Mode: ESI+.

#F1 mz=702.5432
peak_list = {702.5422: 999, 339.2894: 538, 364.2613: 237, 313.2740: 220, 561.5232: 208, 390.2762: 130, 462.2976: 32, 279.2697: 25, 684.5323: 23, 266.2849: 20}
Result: Ion C39H77NO7P+, likely [M+H]+ of C39H76NO7P; structure open. Class: Glycerophospholipids. Eluted at 433 s.
Peak assignments: 279.2697 C19H35O+ | 313.2740 C19H37O3+ | 339.2894 C21H39O3+ | 364.2613 C18H39NO4P+ | 390.2762 C20H41NO4P+ | 462.2976 C23H45NO6P+ | 561.5232 C37H69O3+ | 684.5323 C39H75NO6P+ (loss of H2O) | 702.5422 C39H77NO7P+ precursor

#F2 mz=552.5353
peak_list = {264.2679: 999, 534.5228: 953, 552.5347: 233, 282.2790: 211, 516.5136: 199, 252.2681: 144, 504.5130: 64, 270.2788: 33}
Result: [M+H]+ of Cer 18:1;O2/17:0, C35H69NO3 (rule-based lipid annotation). Double-bond positions are not determined. Eluted at 425 s.
Peak assignments: 252.2681 C17H34N+ | 264.2679 C18H34N+ | 282.2790 C18H36NO+ | 504.5130 C34H66NO+ (loss of CH4O2) | 516.5136 C35H66NO+ (loss of 2 H2O) | 534.5228 C35H68NO2+ (loss of H2O) | 552.5347 C35H70NO3+ precursor

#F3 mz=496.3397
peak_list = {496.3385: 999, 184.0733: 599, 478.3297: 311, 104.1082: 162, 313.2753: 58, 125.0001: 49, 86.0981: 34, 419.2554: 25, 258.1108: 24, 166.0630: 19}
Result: Fragments are those of a lysophosphatidylcholine. Mass fits LPC 16:0, C24H50NO7P, as [M+H]+. Branching and the place of the chain on the backbone are not determined. Eluted at 107 s.
Peak assignments: 125.0001 C2H6O4P+ | 184.0733 C5H15NO4P+ | 313.2753 C19H37O3+ | 419.2554 C21H40O6P+ (loss of C3H11NO) | 478.3297 C24H49NO6P+ (loss of H2O) | 496.3385 C24H51NO7P+ precursor

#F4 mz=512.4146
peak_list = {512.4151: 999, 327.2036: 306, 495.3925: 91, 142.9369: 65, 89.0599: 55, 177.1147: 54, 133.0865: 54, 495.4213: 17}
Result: Ion C26H58NO8+, likely [M+NH4]+ of C26H54O8; structure open. Class: Organooxygen compounds. Eluted at 173 s.
Structure candidates for C26H54O8 [M+NH4]+, most likely first: Dodecylheptaglycol, CCCCCCCCCCCCOCCOCCOCCOCCOCCOCCOCCO, p=14% | CCCCCCCCCCC(C)OCCOCCOCCOCCOCCOCCOCCO (in silico), p=7% | CCCCCCCC(CCCC)OCCOCCOCCOCCOCCOCCOCCO, p=6% | something else, p=73%
Peak assignments: 89.0599 C4H9O2+ | 133.0865 C6H13O3+ | 177.1147 C11H15NO+• | 327.2036 C14H31O8+ | 495.3925 C26H55O8+ (loss of NH3) | 512.4151 C26H58NO8+ precursor

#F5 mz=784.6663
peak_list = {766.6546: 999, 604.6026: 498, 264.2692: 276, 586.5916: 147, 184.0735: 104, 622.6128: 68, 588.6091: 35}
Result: Ion C46H90NO8+, likely [M+H]+ of C46H89NO8; structure open. Class: Sphingolipids. Eluted at 474 s.
Peak assignments: 184.0735 C9H12O4+• | 264.2692 C18H34N+ | 586.5916 C40H76NO+ | 604.6026 C40H78NO2+ | 622.6128 C40H80NO3+ | 766.6546 C46H88NO7+ (loss of H2O)

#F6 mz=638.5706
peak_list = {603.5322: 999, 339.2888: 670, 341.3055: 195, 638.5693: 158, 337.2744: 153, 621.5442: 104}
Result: [M+NH4]+ of DG 18:1_18:1, C39H72O5 (rule-based lipid annotation). Eluted at 489 s.
Peak assignments: 337.2744 C21H37O3+ | 339.2888 C21H39O3+ | 341.3055 C21H41O3+ | 603.5322 C39H71O4+ (loss of H2O + NH3) | 621.5442 C39H73O5+ (loss of NH3) | 638.5693 C39H76NO5+ precursor

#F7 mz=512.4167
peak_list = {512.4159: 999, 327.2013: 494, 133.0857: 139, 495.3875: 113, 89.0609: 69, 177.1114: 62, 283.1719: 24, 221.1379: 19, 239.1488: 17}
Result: Ion C26H58NO8+, likely [M+NH4]+ of C26H54O8; structure open. Class: Organooxygen compounds. Eluted at 98 s.
Structure candidates for C26H54O8 [M+NH4]+, most likely first: Dodecylheptaglycol, CCCCCCCCCCCCOCCOCCOCCOCCOCCOCCOCCO, p=14% | CCCCCCCCCCC(C)OCCOCCOCCOCCOCCOCCOCCO (in silico), p=7% | CCCCCCCC(CCCC)OCCOCCOCCOCCOCCOCCOCCO, p=6% | something else, p=73%
Peak assignments: 133.0857 C6H13O3+ | 177.1114 C8H17O4+ | 327.2013 C14H31O8+ | 495.3875 C26H55O8+ (loss of NH3) | 512.4159 C26H58NO8+ precursor

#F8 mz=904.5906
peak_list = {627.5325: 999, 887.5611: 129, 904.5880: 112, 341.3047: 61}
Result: Ion C47H87NO13P+, likely [M+NH4]+ of C47H83O13P; structure open. Class: Glycerophospholipids. Eluted at 354 s.
Peak assignments: 341.3047 C21H41O3+ | 627.5325 C41H71O4+ | 887.5611 C47H84O13P+ (loss of NH3) | 904.5880 C47H87NO13P+ precursor

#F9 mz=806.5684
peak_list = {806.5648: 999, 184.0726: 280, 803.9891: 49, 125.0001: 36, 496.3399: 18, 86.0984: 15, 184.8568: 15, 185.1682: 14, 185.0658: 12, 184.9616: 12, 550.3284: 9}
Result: phosphatidylcholine; PC 38:6; C46H80NO8P; [M+H]+. Eluted at 373 s.
Peak assignments: 125.0001 C2H6O4P+ | 184.0726 C5H15NO4P+ | 806.5648 C46H81NO8P+ precursor

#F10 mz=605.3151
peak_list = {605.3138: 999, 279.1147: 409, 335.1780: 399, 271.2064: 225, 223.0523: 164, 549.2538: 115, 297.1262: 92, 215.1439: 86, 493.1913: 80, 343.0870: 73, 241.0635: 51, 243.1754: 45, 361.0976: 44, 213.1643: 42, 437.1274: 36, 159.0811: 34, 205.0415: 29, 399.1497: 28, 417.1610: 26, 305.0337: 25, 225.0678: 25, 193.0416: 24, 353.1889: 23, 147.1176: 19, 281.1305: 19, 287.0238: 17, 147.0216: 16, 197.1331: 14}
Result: Level 3: C33H50O6P2 | [M+H]+ | Bis (2,4-di-tert-butylphenyl) pentaerythritol diphosphite or isomer | CC(C)(C)c1cc(C(C)(C)C)ccc1OP1OCC2(COP(Oc3ccc(C(C)(C)C)cc3C(C)(C)C)OC2)CO1. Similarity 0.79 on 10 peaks. Eluted at 433 s.
Peak assignments: 159.0811 C11H11O+ | 213.1643 C16H21+ | 215.1439 C15H19O+ | 223.0523 C11H12O3P+ | 243.1754 C17H23O+ | 271.2064 C19H27O+ | 279.1147 C15H20O3P+ | 335.1780 C19H28O3P+ | 605.3138 C33H51O6P2+ precursor

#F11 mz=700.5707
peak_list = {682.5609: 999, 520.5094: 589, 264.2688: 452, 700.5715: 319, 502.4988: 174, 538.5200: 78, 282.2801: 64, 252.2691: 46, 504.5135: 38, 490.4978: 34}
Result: hexosylceramide; HexCer 18:1;O2/16:0; C40H77NO8; [M+H]+. Double-bond positions are not determined. Eluted at 368 s.
Peak assignments: 252.2691 C17H34N+ | 264.2688 C18H34N+ | 282.2801 C18H36NO+ | 502.4988 C34H64NO+ | 520.5094 C34H66NO2+ | 538.5200 C34H68NO3+ | 682.5609 C40H76NO7+ (loss of H2O) | 700.5715 C40H78NO8+ precursor

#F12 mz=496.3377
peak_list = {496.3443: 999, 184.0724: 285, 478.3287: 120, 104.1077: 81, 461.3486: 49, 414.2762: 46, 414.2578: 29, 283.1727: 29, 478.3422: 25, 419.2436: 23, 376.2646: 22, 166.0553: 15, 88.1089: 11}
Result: [M+H]+ of LPC 16:0, C24H50NO7P (rule-based lipid annotation). Eluted at 215 s.
Peak assignments: 104.1077 C5H14NO+ | 184.0724 C5H15NO4P+ | 414.2762 C22H41NO4P+ (loss of C2H10O3) | 478.3287 C24H49NO6P+ (loss of H2O) | 496.3443 C24H51NO7P+ precursor

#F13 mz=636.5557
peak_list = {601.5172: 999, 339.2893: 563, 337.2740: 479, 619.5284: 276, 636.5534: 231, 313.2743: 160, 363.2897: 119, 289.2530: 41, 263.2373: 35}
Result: [M+NH4]+ of DG 18:1_18:2, C39H70O5 (rule-based lipid annotation). Eluted at 466 s.
Peak assignments: 289.2530 C20H33O+ | 313.2743 C19H37O3+ | 337.2740 C21H37O3+ | 339.2893 C21H39O3+ | 363.2897 C23H39O3+ | 601.5172 C39H69O4+ (loss of H2O + NH3) | 619.5284 C39H71O5+ (loss of NH3) | 636.5534 C39H74NO5+ precursor

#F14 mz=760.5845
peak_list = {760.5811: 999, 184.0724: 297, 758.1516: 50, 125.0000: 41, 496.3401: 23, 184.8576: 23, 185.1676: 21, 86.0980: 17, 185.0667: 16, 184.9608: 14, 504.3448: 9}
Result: Fragments are those of a phosphatidylcholine. Mass fits PC 34:1, C42H82NO8P, as [M+H]+. Eluted at 406 s.
Peak assignments: 125.0000 C2H6O4P+ | 184.0724 C5H15NO4P+ | 496.3401 C24H51NO7P+ | 760.5811 C42H83NO8P+ precursor

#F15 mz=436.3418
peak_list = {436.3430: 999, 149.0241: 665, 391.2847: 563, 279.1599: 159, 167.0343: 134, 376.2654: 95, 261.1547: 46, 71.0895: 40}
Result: Ion C26H46NO4+, likely [M+NH4]+ of C26H42O4; structure open. Class: Benzene and substituted derivatives. Eluted at 215 s.
Peak assignments: 149.0241 C8H5O3+ | 167.0343 C8H7O4+ | 279.1599 C16H23O4+ | 391.2847 C24H39O4+ (loss of C2H7N) | 436.3430 C26H46NO4+ precursor

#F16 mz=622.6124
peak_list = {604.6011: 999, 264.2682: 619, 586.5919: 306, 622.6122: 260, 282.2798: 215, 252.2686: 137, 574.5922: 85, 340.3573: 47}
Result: ceramide; Cer 18:1;O2/22:0; C40H79NO3; [M+H]+. Eluted at 504 s.
Peak assignments: 252.2686 C17H34N+ | 264.2682 C18H34N+ | 282.2798 C18H36NO+ | 340.3573 C22H46NO+ | 574.5922 C39H76NO+ (loss of CH4O2) | 586.5919 C40H76NO+ (loss of 2 H2O) | 604.6011 C40H78NO2+ (loss of H2O) | 622.6122 C40H80NO3+ precursor

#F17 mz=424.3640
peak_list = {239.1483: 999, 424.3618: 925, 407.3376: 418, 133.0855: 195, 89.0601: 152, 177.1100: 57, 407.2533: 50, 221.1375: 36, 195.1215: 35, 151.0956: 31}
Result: Laureth-5, CCCCCCCCCCCCOCCOCCOCCOCCOCCO or a close isomer (C22H46O6, [M+NH4]+). Class: Organooxygen compounds. Eluted at 99 s.
Structure candidates for C22H46O6 [M+NH4]+, most likely first: Laureth-5, CCCCCCCCCCCCOCCOCCOCCOCCOCCO, p=39% | CCCCCCCCCCC(C)OCCOCCOCCOCCOCCO, p=4% | something else, p=57%
Peak assignments: 239.1483 C10H23O6+ | 407.3376 C22H47O6+ (loss of NH3) | 424.3618 C22H50NO6+ precursor

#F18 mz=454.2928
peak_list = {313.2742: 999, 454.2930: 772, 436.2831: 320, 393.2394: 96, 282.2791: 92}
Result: Fragments are those of a lysophosphatidylethanolamine. Mass fits LPE 16:0, C21H44NO7P, as [M+H]+. Eluted at 107 s.
Peak assignments: 282.2791 C18H36NO+ | 313.2742 C19H37O3+ | 393.2394 C19H38O6P+ (loss of C2H7NO) | 436.2831 C21H43NO6P+ (loss of H2O) | 454.2930 C21H45NO7P+ precursor

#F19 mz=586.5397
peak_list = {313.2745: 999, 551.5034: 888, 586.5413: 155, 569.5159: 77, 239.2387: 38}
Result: Fragments are those of a diacylglycerol. Mass fits DG 16:0_16:0, C35H68O5, as [M+NH4]+. Eluted at 470 s.
Peak assignments: 313.2745 C19H37O3+ | 551.5034 C35H67O4+ (loss of H2O + NH3) | 569.5159 C35H69O5+ (loss of NH3) | 586.5413 C35H72NO5+ precursor

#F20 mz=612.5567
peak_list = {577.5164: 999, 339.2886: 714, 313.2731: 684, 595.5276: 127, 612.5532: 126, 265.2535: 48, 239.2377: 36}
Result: Head-group and chain ions give diacylglycerol: DG 16:0_18:1, C37H70O5, [M+NH4]+. Eluted at 473 s.
Peak assignments: 265.2535 C18H33O+ | 313.2731 C19H37O3+ | 339.2886 C21H39O3+ | 577.5164 C37H69O4+ (loss of H2O + NH3) | 595.5276 C37H71O5+ (loss of NH3) | 612.5532 C37H74NO5+ precursor

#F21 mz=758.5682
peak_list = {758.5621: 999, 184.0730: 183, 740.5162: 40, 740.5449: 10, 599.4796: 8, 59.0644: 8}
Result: Fragments are those of a phosphatidylcholine. Mass fits PC 34:2, C42H80NO8P, as [M+H]+. Only the total of carbons and double bonds is known. Eluted at 246 s.
Peak assignments: 184.0730 C5H15NO4P+ | 599.4796 C35H68O5P+ | 758.5621 C42H81NO8P+ precursor

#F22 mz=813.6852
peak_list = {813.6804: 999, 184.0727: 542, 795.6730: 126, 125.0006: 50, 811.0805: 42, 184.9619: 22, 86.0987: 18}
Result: Lipid: SM 42:2;O2 (C47H93N2O6P, [M+H]+). Eluted at 474 s.
Peak assignments: 125.0006 C2H6O4P+ | 184.0727 C5H15NO4P+ | 795.6730 C47H92N2O5P+ (loss of H2O) | 813.6804 C47H94N2O6P+ precursor

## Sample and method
Study design: Mice fed a 5% ethanol diet for 10 days were injected with adenovirus expressing shRNA against Bmal1 or a control shRNA (Lacz) to test how Bmal1 knockdown affects liver metabolism. Liver tissue from each group was pooled. Pooled plasma, lipid standards and pooled experiment samples served as QC and standards.
This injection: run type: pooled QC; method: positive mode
Project: Metabolomics Workbench ST000674 - GNPS - Bmal1-ethanol based diet and liver injury
